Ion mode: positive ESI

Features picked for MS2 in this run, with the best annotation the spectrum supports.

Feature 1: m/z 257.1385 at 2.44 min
[83.0493, 13] = C5H7O+;
[85.0649, 11] = C5H9O+;
[93.0700, 11] = C7H9+;
[95.0493, 19] = C6H7O+;
[95.0856, 13] = C7H11+;
[97.0649, 35] = C6H9O+;
[99.0441, 27] = C5H7O2+;
[101.0598, 10] = C5H9O2+;
[105.0700, 13] = C8H9+;
[107.0857, 11] = C8H11+;
[109.0652, 14] = C7H9O+;
[111.0806, 100] = C7H11O+;
[121.1014, 10] = C9H13+;
[123.0806, 19] = C8H11O+;
[133.0651, 31] = C9H9O+;
[135.0807, 16] = C9H11O+;
[137.0601, 43] = C8H9O2+;
[139.0759, 16] = C8H11O2+;
[141.0915, 17] = C8H13O2+;
[145.1014, 12] = C11H13+;
[151.0756, 17] = C9H11O2+;
[153.0913, 16] = C9H13O2+;
[163.1118, 18] = C11H15O+ (C2H6O4 lost);
[165.0914, 20] = C10H13O2+ (C3H8O3 lost);
[177.0910, 21] = C11H13O2+ (C2H8O3 lost);
[177.1277, 17] = C12H17O+ (CH4O4 lost);
[181.0862, 9] = C10H13O3+ (C3H8O2 lost);
[181.1224, 17] = C11H17O2+ (C2H4O3 lost);
[187.1122, 10];
[195.1022, 22] = C11H15O3+ (C2H6O2 lost);
[205.1227, 35];
[221.1174, 12] = C13H17O3+ (2 H2O lost);
[223.0971, 13] = C12H15O4+ (CH6O lost);
[223.1329, 39];
[239.1276, 10] = C13H19O4+ (H2O lost);
[241.1071, 10] = C12H17O5+ (CH4 lost)
Annotation: Tentative composition C13H21O5+. (p = 0.81)

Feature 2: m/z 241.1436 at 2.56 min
[70.0655, 20];
[71.0495, 26] = C4H7O+;
[81.0701, 16] = C6H9+;
[83.0492, 12] = C5H7O+;
[93.0699, 17] = C7H9+;
[95.0492, 33] = C6H7O+;
[95.0856, 18] = C7H11+;
[97.0649, 19] = C6H9O+;
[99.0442, 100] = C5H7O2+;
[101.0598, 17] = C5H9O2+;
[107.0857, 24] = C8H11+;
[109.0650, 32] = C7H9O+;
[109.1013, 21] = C8H13+;
[111.0807, 18] = C7H11O+;
[113.0599, 20] = C6H9O2+;
[119.0858, 23] = C9H11+;
[123.0807, 28] = C8H11O+;
[125.0964, 29] = C8H13O+;
[127.0756, 15] = C7H11O2+;
[135.0808, 15] = C9H11O+;
[137.0965, 28] = C9H13O+;
[141.0914, 22] = C8H13O2+;
[147.0808, 18] = C10H11O+ (C3H10O3 lost);
[149.0963, 29] = C10H13O+ (C3H8O3 lost);
[153.0916, 11] = C9H13O2+ (C4H8O2 lost);
[161.0963, 21] = C11H13O+ (C2H8O3 lost);
[163.1119, 18] = C11H15O+ (C2H6O3 lost);
[165.0913, 19] = C10H13O2+ (C3H8O2 lost);
[179.1069, 25] = C11H15O2+ (C2H6O2 lost);
[189.0915, 18] = C12H13O2+ (CH8O2 lost);
[205.1230, 14] = C13H17O2+ (2 H2O lost);
[207.1021, 29] = C12H15O3+ (CH6O lost);
[207.1384, 37];
[222.1603, 30];
[223.1334, 22] = C13H19O3+ (H2O lost);
[241.1421, 17] = C13H21O4+ precursor
Annotation: Level 4: C13H21O4+.

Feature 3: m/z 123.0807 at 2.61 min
[55.0547, 3] = C4H7+ (C4H4O lost);
[56.9653, 15];
[67.0546, 14] = C5H7+ (C3H4O lost);
[69.0339, 2] = C4H5O+ (C4H6 lost);
[70.0129, 17];
[79.0181, 60] = C5H3O+ (C3H8 lost);
[79.0545, 9] = C6H7+ (C2H4O lost);
[81.0144, 2];
[81.0701, 29] = C6H9+ (C2H2O lost);
[82.0139, 2];
[83.0606, 3];
[88.0232, 22];
[93.0700, 5] = C7H9+ (CH2O lost);
[95.0492, 7] = C6H7O+ (C2H4 lost);
[95.0856, 23] = C7H11+ (CO lost);
[96.0444, 7];
[97.0285, 2];
[100.0244, 12];
[105.0703, 5] = C8H9+ (H2O lost);
[118.0350, 2];
[123.0807, 100] = C8H11O+ precursor
Annotation: Ion formula C8H11O+; adduct and structure open. Possibly formed in the source. (p = 1.00)

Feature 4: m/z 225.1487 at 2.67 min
[71.0494, 31] = C4H7O+;
[81.0701, 11] = C6H9+;
[85.0649, 11] = C5H9O+;
[93.0700, 16] = C7H9+;
[95.0492, 17] = C6H7O+;
[95.0856, 13] = C7H11+;
[99.0441, 100] = C5H7O2+;
[99.0805, 18] = C6H11O+;
[105.0701, 16] = C8H9+;
[107.0857, 31] = C8H11+;
[109.0650, 11] = C7H9O+;
[109.1014, 21] = C8H13+;
[111.0806, 12] = C7H11O+;
[119.0858, 48] = C9H11+;
[121.1014, 38] = C9H13+;
[123.0807, 71] = C8H11O+;
[125.0964, 14] = C8H13O+;
[131.0858, 14] = C10H11+ (C3H10O3 lost);
[133.1015, 32] = C10H13+ (C3H8O3 lost);
[135.0808, 16] = C9H11O+ (C4H10O2 lost);
[137.0965, 20] = C9H13O+ (C4H8O2 lost);
[147.1171, 15] = C11H15+ (C2H6O3 lost);
[149.0963, 66] = C10H13O+ (C3H8O2 lost);
[149.1327, 12] = C11H17+ (C2H4O3 lost);
[151.1120, 35] = C10H15O+ (C3H6O2 lost);
[161.0962, 18] = C11H13O+ (C2H8O2 lost);
[163.1118, 11] = C11H15O+ (C2H6O2 lost);
[165.0912, 14] = C10H13O2+ (C3H8O lost);
[167.1068, 19] = C10H15O2+ (C3H6O lost);
[173.1328, 14];
[179.1069, 20] = C11H15O2+ (C2H6O lost);
[189.1278, 15] = C13H17O+ (2 H2O lost);
[191.1434, 16];
[207.1383, 64] = C13H19O2+ (H2O lost);
[208.1417, 13];
[209.1539, 28]
Annotation: Ion formula C13H21O3+; adduct and structure open. (p = 1.00)

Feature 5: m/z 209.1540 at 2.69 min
[69.0338, 16] = C4H5O+;
[71.0495, 37] = C4H7O+;
[81.0701, 18] = C6H9+;
[85.0649, 27] = C5H9O+;
[93.0700, 35] = C7H9+;
[95.0492, 8] = C6H7O+;
[95.0856, 13] = C7H11+;
[99.0442, 59] = C5H7O2+;
[99.0805, 53] = C6H11O+;
[105.0700, 18] = C8H9+;
[107.0857, 26] = C8H11+;
[109.0650, 20] = C7H9O+;
[109.1014, 26] = C8H13+;
[111.0806, 13] = C7H11O+ (C6H10O lost);
[119.0858, 17] = C9H11+ (C4H10O2 lost);
[121.1014, 20] = C9H13+ (C4H8O2 lost);
[123.0807, 100] = C8H11O+ (C5H10O lost);
[123.1171, 13] = C9H15+ (C4H6O2 lost);
[124.0841, 11];
[125.0964, 39] = C8H13O+ (C5H8O lost);
[127.0757, 16] = C7H11O2+ (C6H10 lost);
[127.1120, 8] = C8H15O+ (C5H6O lost);
[131.0859, 16] = C10H11+ (C3H10O2 lost);
[133.1015, 59] = C10H13+ (C3H8O2 lost);
[135.0807, 22] = C9H11O+ (C4H10O lost);
[147.1171, 11] = C11H15+ (C2H6O2 lost);
[149.0599, 11];
[149.0964, 10] = C10H13O+ (C3H8O lost);
[149.1327, 19] = C11H17+ (C2H4O2 lost);
[151.1120, 69] = C10H15O+ (C3H6O lost);
[153.0912, 34] = C9H13O2+ (C4H8 lost);
[167.1433, 9] = C11H19O+ (C2H2O lost);
[173.1328, 19] = C13H17+ (2 H2O lost);
[191.1434, 15] = C13H19O+ (H2O lost);
[193.1229, 9] = C12H17O2+ (CH4 lost);
[209.1539, 22] = C13H21O2+ precursor
Annotation: Ion formula C13H21O2+; adduct and structure open. (p = 1.00)

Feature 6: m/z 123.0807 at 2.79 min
[55.0547, 2];
[56.9653, 13];
[67.0546, 22] = C5H7+ (C3H4O lost);
[70.0129, 21];
[79.0181, 65] = C5H3O+ (C3H8 lost);
[79.0544, 7] = C6H7+ (C2H4O lost);
[80.0496, 2];
[81.0145, 3];
[81.0700, 13] = C6H9+ (C2H2O lost);
[82.0140, 2];
[82.0653, 16];
[83.0604, 3];
[88.0232, 24];
[91.8876, 2];
[93.0699, 6] = C7H9+ (CH2O lost);
[95.0493, 7] = C6H7O+ (C2H4 lost);
[95.0856, 25] = C7H11+ (CO lost);
[96.0445, 5];
[96.0889, 3];
[100.0245, 10];
[105.0700, 5] = C8H9+ (H2O lost);
[123.0807, 100] = C8H11O+ precursor
Annotation: C8H11O+; most likely C8H10O as [M+H]+. No structure assigned. (p = 0.93)

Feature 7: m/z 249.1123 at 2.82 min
[59.0496, 9] = C3H7O+;
[91.0543, 2] = C7H7+;
[99.0441, 1] = C5H7O2+;
[107.0856, 1] = C8H11+;
[109.0650, 2] = C7H9O+;
[123.0807, 2] = C8H11O+;
[128.0624, 2];
[129.0701, 8] = C10H9+;
[131.0859, 13] = C10H11+;
[133.0651, 2] = C9H9O+;
[133.1014, 2] = C10H13+;
[135.0808, 1] = C9H11O+;
[141.0702, 2] = C11H9+;
[143.0859, 3] = C11H11+;
[144.0573, 2] = C10H8O+•;
[145.0651, 2] = C10H9O+;
[153.0701, 2] = C12H9+ (C2H8O4 lost);
[157.0650, 5] = C11H9O+ (C3H8O3 lost);
[159.0806, 23] = C11H11O+ (C3H6O3 lost);
[160.0838, 3];
[161.0963, 6] = C11H13O+ (C3H4O3 lost);
[170.0731, 3] = C12H10O+•;
[171.0808, 4] = C12H11O+ (C2H6O3 lost);
[173.0602, 2] = C11H9O2+ (C3H8O2 lost);
[174.0683, 2];
[175.0759, 2] = C11H11O2+ (C3H6O2 lost);
[187.0758, 17] = C12H11O2+ (C2H6O2 lost);
[188.0785, 2];
[189.0915, 10] = C12H13O2+ (C2H4O2 lost);
[199.0762, 3] = C13H11O2+ (CH6O2 lost);
[203.0708, 1] = C12H11O3+ (C2H6O lost);
[204.0785, 8] = C12H12O3+•;
[216.0785, 3] = C13H12O3+•;
[221.1174, 3] = C13H17O3+ (CO lost);
[231.1018, 6] = C14H15O3+ (H2O lost);
[249.1123, 100] = C14H17O4+ precursor
Annotation: Ion formula C14H17O4+; adduct and structure open. (p = 1.00)

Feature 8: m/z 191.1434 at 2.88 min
[55.0547, 3];
[69.0338, 5] = C4H5O+;
[69.0702, 5] = C5H9+;
[79.0543, 3];
[81.0701, 4];
[91.0542, 3];
[93.0700, 7] = C7H9+ (C6H10O lost);
[95.0855, 5] = C7H11+ (C6H8O lost);
[105.0700, 12] = C8H9+ (C5H10O lost);
[107.0857, 17] = C8H11+ (C5H8O lost);
[109.0650, 5] = C7H9O+ (C6H10 lost);
[109.1014, 12] = C8H13+ (C5H6O lost);
[119.0858, 9] = C9H11+ (C4H8O lost);
[121.1014, 11] = C9H13+ (C4H6O lost);
[123.0807, 3];
[128.0196, 7];
[131.0858, 13] = C10H11+ (C3H8O lost);
[133.1015, 100] = C10H13+ (C3H6O lost);
[134.1047, 10];
[135.0808, 17] = C9H11O+ (C4H8 lost);
[137.0965, 15] = C9H13O+ (C4H6 lost);
[138.0998, 3];
[139.9824, 3];
[145.1015, 7] = C11H13+ (C2H6O lost);
[147.1171, 9] = C11H15+ (C2H4O lost);
[149.0963, 6] = C10H13O+ (C3H6 lost);
[149.1327, 15] = C11H17+ (C2H2O lost);
[158.1093, 4];
[163.1481, 3];
[167.9773, 7];
[173.1328, 23] = C13H17+ (H2O lost);
[174.1362, 3];
[191.1435, 31] = C13H19O+ precursor
Annotation: Ion formula C13H19O+; adduct and structure open. (p = 1.00)

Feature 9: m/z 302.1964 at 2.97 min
[81.0701, 4] = C6H9+;
[86.0965, 4];
[93.0699, 5] = C7H9+;
[95.0856, 5] = C7H11+;
[97.0649, 10] = C6H9O+;
[99.0442, 12] = C5H7O2+;
[101.0598, 8] = C5H9O2+;
[107.0857, 6] = C8H11+;
[109.0650, 5] = C7H9O+;
[111.0806, 4] = C7H11O+;
[119.0858, 4] = C9H11+;
[121.1014, 7] = C9H13+;
[123.0807, 7] = C8H11O+;
[124.0759, 8];
[125.0964, 5] = C8H13O+;
[127.0756, 5] = C7H11O2+;
[132.0295, 6];
[133.1014, 4] = C10H13+;
[139.1122, 6] = C9H15O+;
[141.0912, 4] = C8H13O2+;
[149.0962, 7] = C10H13O+;
[163.1119, 4] = C11H15O+;
[167.1068, 14] = C10H15O2+;
[180.1022, 26];
[189.1278, 6] = C13H17O+;
[191.1070, 8] = C12H15O2+;
[207.1384, 6] = C13H19O2+ (C2H9NO3 lost);
[209.1176, 68] = C12H17O3+ (C3H11NO2 lost);
[210.1209, 9];
[231.1382, 7] = C15H19O2+ (H9NO3 lost);
[249.1486, 25] = C15H21O3+ (2 H2O + NH3 lost);
[251.1643, 10];
[258.1126, 5];
[267.1592, 100] = C15H23O4+ (H2O + NH3 lost);
[268.1625, 18];
[285.1229, 8]
Annotation: C15H28NO5+; most likely C15H24O5 as [M+NH4]+. No structure assigned. (p = 0.98)

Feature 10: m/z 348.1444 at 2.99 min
[121.0286, 7] = C7H5O2+;
[211.0756, 3];
[249.0912, 3];
[253.0860, 15] = C16H13O3+ (C2H9NO3 lost);
[267.1016, 4];
[277.0861, 33] = C18H13O3+ (H9NO3 lost);
[278.0895, 7];
[295.0966, 100] = C18H15O4+ (2 H2O + NH3 lost);
[296.0999, 24];
[313.1073, 8] = C18H17O5+ (H2O + NH3 lost)
Annotation: C18H22NO6+; most likely C18H18O6 as [M+NH4]+. No structure assigned. (p = 0.98).
Chance of each structure for C18H18O6 [M+NH4]+: O=C(O)CCc1ccc(Oc2cc(CCC(=O)O)ccc2O)cc1, p=0.09; O=C(O)CCc1ccc(O)c(-c2cc(CCC(=O)O)ccc2O)c1, p=0.08; O=C(O)CC(c1cccc(O)c1)C(CC(=O)O)c1cccc(O)c1 (in silico), p=0.03; none of these, p=0.80

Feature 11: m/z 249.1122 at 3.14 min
[85.0650, 3] = C5H9O+;
[95.0856, 2] = C7H11+;
[99.0441, 4] = C5H7O2+;
[107.0857, 2] = C8H11+;
[109.0650, 3] = C7H9O+;
[119.0857, 3] = C9H11+;
[125.0963, 3] = C8H13O+;
[128.0621, 4] = C10H8+•;
[129.0702, 8] = C10H9+;
[131.0859, 14] = C10H11+;
[133.0650, 2] = C9H9O+;
[133.1016, 3] = C10H13+;
[135.0807, 2] = C9H11O+;
[141.0705, 3] = C11H9+;
[143.0860, 3] = C11H11+;
[145.0652, 3] = C10H9O+;
[145.1016, 3] = C11H13+;
[147.0807, 3] = C10H11O+;
[157.0650, 8] = C11H9O+ (C3H8O3 lost);
[159.0806, 21] = C11H11O+ (C3H6O3 lost);
[160.0838, 4];
[161.0960, 8] = C11H13O+ (C3H4O3 lost);
[163.1117, 2] = C11H15O+ (C3H2O3 lost);
[170.0731, 2] = C12H10O+•;
[171.0806, 4] = C12H11O+ (C2H6O3 lost);
[187.0758, 17] = C12H11O2+ (C2H6O2 lost);
[187.1333, 2];
[189.0914, 12] = C12H13O2+ (C2H4O2 lost);
[189.1279, 2];
[190.0944, 2];
[199.0756, 2] = C13H11O2+ (CH6O2 lost);
[204.0785, 10] = C12H12O3+•;
[216.0782, 3] = C13H12O3+•;
[221.1172, 3] = C13H17O3+ (CO lost);
[231.1015, 6] = C14H15O3+ (H2O lost);
[249.1122, 100] = C14H17O4+ precursor
Annotation: Ion formula C14H17O4+; adduct and structure open. (p = 1.00)

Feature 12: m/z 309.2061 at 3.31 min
[71.0495, 39] = C4H7O+;
[81.0701, 49] = C6H9+;
[85.0649, 48] = C5H9O+;
[93.0700, 61] = C7H9+;
[95.0493, 35] = C6H7O+;
[95.0856, 42] = C7H11+;
[99.0441, 100] = C5H7O2+;
[99.0806, 39] = C6H11O+;
[105.0701, 35] = C8H9+;
[107.0857, 86] = C8H11+;
[109.0650, 62] = C7H9O+;
[109.1014, 61] = C8H13+;
[111.0807, 38] = C7H11O+;
[119.0858, 45] = C9H11+;
[121.1015, 67] = C9H13+;
[123.0806, 68] = C8H11O+;
[125.0963, 66] = C8H13O+;
[127.0756, 46] = C7H11O2+;
[127.1120, 63] = C8H15O+;
[133.1014, 35] = C10H13+;
[135.0806, 51] = C9H11O+;
[135.1171, 31] = C10H15+;
[137.0964, 30] = C9H13O+;
[145.1013, 41] = C11H13+;
[147.1170, 34] = C11H15+;
[149.0964, 35] = C10H13O+;
[151.1117, 40] = C10H15O+;
[153.0913, 37] = C9H13O2+;
[155.1068, 34] = C9H15O2+;
[163.1118, 35] = C11H15O+;
[189.1278, 33] = C13H17O+;
[232.0971, 34];
[275.2003, 40];
[291.1951, 47] = C18H27O3+ (H2O lost);
[292.2271, 38];
[309.2039, 58] = C18H29O4+ precursor
Annotation: Ion formula C18H29O4+; adduct and structure open. (p = 0.99)
